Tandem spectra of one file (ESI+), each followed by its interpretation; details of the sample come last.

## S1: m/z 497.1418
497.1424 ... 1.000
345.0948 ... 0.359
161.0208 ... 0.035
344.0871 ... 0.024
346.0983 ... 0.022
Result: Assigned ions: 345.0948 C16H18NaO7+, 161.0208 C7H6NaO3+. C24H26NaO10+; most likely C24H26O10 as [M+Na]+. No structure assigned. RT = 6.4 min

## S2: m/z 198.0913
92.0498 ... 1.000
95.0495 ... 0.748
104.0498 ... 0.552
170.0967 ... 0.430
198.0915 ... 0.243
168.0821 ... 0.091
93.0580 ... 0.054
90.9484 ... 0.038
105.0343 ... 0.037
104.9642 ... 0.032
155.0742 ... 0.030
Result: Main product ions: 95.0495 C6H7O+, 92.0498 C6H6N+. Ion formula C13H12NO+; adduct and structure open. RT = 9.1 min

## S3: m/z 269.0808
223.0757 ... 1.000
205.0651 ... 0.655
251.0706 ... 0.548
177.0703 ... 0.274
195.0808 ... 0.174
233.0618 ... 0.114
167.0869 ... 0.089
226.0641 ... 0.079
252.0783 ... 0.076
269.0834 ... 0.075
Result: Peaks explained: 251.0706 C16H11O3+, 223.0757 C15H11O2+, 205.0651 C15H9O+. Ion formula C16H13O4+; adduct and structure open. RT = 6.6 min

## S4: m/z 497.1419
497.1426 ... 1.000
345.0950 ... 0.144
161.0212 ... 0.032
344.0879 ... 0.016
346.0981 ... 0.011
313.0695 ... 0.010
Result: Fragment formulas: 345.0950 C16H18NaO7+, 161.0212 C7H6NaO3+. C24H26NaO10+; most likely C24H26O10 as [M+Na]+. No structure assigned. RT = 6.8 min

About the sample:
Mass spectrometer: Thermo Fusion
Sample: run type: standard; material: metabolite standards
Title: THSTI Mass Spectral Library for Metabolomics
